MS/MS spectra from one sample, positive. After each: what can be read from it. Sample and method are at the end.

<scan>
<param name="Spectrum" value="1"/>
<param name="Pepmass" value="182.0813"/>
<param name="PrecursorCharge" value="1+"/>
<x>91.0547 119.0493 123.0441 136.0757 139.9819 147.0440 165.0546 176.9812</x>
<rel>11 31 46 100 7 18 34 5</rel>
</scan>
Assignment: Putatively Tyrosine (C9H11NO3, [M+H]+): NC(Cc1ccc(O)cc1)C(=O)O. Compound class: Organic acids and derivatives / Carboxylic acids and derivatives. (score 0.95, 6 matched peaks). Retention time: 4.3 min.
Annotated peaks: m/z 91.0547 C7H7+ loss of C2H5NO3 | m/z 119.0493 C8H7O+ loss of CH5NO2 | m/z 123.0441 C7H7O2+ loss of C2H5NO | m/z 136.0757 C8H10NO+ loss of CH2O2 | m/z 147.0440 C9H7O2+ loss of H2O + NH3 | m/z 165.0546 C9H9O3+ loss of NH3

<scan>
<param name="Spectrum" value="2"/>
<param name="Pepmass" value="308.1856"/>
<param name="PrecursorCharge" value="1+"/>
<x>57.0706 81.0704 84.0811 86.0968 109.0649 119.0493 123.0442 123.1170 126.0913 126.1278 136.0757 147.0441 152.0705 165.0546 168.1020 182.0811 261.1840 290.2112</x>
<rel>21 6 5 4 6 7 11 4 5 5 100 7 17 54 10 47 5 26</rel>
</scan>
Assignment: Formula C17H25NO4, ion [M+H]+. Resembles Tyr-C8:0 (CCCCCCCC(=O)NC(Cc1ccc(O)cc1)C(=O)O) but not peak for peak; possibly an isomer. Belongs to Organic acids and derivatives > Carboxylic acids and derivatives. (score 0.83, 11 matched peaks). Retention time: 4.3 min.
Annotated peaks: m/z 57.0706 C4H9+ | m/z 119.0493 C8H7O+ | m/z 123.0442 C7H7O2+ | m/z 136.0757 C8H10NO+ | m/z 147.0441 C9H7O2+ | m/z 165.0546 C9H9O3+ | m/z 182.0811 C9H12NO3+

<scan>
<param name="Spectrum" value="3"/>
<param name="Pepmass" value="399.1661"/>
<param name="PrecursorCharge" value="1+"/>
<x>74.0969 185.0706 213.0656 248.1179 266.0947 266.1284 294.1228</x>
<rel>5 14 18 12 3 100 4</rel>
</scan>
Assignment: Ion C20H23N4O5+, likely [M+H]+ of C20H22N4O5; structure open. Retention time: 4.3 min.
Structure candidates for C20H22N4O5 [M+H]+, most likely first: 0.21 CC(C)C(NC(=O)c1cc2c(cn1)[nH]c1ccccc12)C(=O)NC(CO)C(=O)O (in silico) | 0.79 something else
Annotated peaks: m/z 74.0969 C4H12N+ | m/z 185.0706 C11H9N2O+ | m/z 213.0656 C12H9N2O2+ | m/z 248.1179 C16H14N3+ | m/z 266.1284 C16H16N3O+

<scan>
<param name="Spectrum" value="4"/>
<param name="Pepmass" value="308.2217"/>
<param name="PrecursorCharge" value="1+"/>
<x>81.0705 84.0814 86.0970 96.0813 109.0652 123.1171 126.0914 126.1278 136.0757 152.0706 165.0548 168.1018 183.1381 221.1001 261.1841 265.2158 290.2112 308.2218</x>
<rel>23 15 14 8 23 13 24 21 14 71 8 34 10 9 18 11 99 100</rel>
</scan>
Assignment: Composition C18H30NO3+; not identified further. Retention time: 4.3 min.
Annotated peaks: m/z 81.0705 C6H9+ | m/z 84.0814 C5H10N+ | m/z 86.0970 C5H12N+ | m/z 96.0813 C6H10N+ | m/z 109.0652 C7H9O+ | m/z 123.1171 C9H15+ | m/z 126.0914 C7H12NO+ | m/z 126.1278 C8H16N+ | m/z 136.0757 C8H10NO+ | m/z 152.0706 C8H10NO2+ | m/z 165.0548 C9H9O3+ | m/z 168.1018 C9H14NO2+ | m/z 183.1381 C11H19O2+ | m/z 265.2158 C17H29O2+ loss of HNCO | m/z 290.2112 C18H28NO2+ loss of H2O | m/z 308.2218 C18H30NO3+ (precursor)

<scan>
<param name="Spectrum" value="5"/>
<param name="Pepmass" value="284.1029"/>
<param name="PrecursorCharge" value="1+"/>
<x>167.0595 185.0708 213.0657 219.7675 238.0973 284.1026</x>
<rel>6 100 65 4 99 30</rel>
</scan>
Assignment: Ion C15H14N3O3+, likely [M+H]+ of C15H13N3O3; structure open. Retention time: 4.3 min.
Structure candidates for C15H13N3O3 [M+H]+, most likely first: 0.29 2-(9H-pyrido[3,4-b]indole-3-carbonylamino)propanoic acid, CC(NC(=O)c1cc2c(cn1)[nH]c1ccccc12)C(=O)O | 0.15 CC(NC(=O)c1nccc2c1[nH]c1ccccc12)C(=O)O (in silico) | 0.56 something else
Annotated peaks: m/z 185.0708 C11H9N2O+ loss of C4H5NO2 | m/z 213.0657 C12H9N2O2+ loss of C3H5NO | m/z 238.0973 C14H12N3O+ loss of CH2O2 | m/z 284.1026 C15H14N3O3+ (precursor)

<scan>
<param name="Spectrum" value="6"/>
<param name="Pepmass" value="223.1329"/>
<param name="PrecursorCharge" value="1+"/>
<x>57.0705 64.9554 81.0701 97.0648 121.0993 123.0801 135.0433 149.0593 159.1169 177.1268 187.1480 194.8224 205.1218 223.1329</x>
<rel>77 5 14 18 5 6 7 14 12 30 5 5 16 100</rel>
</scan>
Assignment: Ion C13H19O3+, likely [M+H]+ of C13H18O3; structure open. Retention time: 4.3 min.
Annotated peaks: m/z 57.0705 C4H9+ | m/z 81.0701 C6H9+ | m/z 97.0648 C6H9O+ | m/z 123.0801 C8H11O+ | m/z 135.0433 C8H7O2+ loss of C5H12O | m/z 149.0593 C9H9O2+ loss of C4H10O | m/z 159.1169 C12H15+ loss of CH2O2 + H2O | m/z 177.1268 C12H17O+ loss of CH2O2 | m/z 205.1218 C13H17O2+ loss of H2O | m/z 223.1329 C13H19O3+ (precursor)

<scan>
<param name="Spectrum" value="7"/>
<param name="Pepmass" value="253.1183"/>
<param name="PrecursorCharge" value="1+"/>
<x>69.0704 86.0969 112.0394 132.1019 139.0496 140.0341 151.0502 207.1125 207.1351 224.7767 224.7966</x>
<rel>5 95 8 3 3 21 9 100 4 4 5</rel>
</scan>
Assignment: Ion C12H17N2O4+, likely [M+H]+ of C12H16N2O4; structure open. Likely class: Carboxylic acids and derivatives. Retention time: 4.4 min.
Structure candidates for C12H16N2O4 [M+H]+, most likely first: 0.16 CCC(C)C(NC(=O)c1ncccc1O)C(=O)O | 0.84 something else
Annotated peaks: m/z 69.0704 C5H9+ | m/z 86.0969 C5H12N+ | m/z 112.0394 C5H6NO2+ | m/z 140.0341 C6H6NO3+ | m/z 151.0502 C7H7N2O2+ | m/z 207.1125 C11H15N2O2+ loss of CH2O2

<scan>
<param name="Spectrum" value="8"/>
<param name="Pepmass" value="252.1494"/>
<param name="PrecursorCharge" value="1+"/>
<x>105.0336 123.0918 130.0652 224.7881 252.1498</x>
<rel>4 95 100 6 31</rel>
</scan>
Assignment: Ion C16H18N3+, likely [M+H]+ of C16H17N3; structure open. Likely class: Indoles and derivatives. Retention time: 4.4 min.
Annotated peaks: m/z 123.0918 C7H11N2+ | m/z 130.0652 C9H8N+ | m/z 252.1498 C16H18N3+ (precursor)

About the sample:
Sample origin: Bacillus subtilis
MS platform: Q Exactive HF
Preparation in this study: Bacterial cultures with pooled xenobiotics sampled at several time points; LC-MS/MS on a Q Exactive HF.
Method: Q Exactive HF
Treatment: control (no xenobiotics)
Time: time point 6
Study: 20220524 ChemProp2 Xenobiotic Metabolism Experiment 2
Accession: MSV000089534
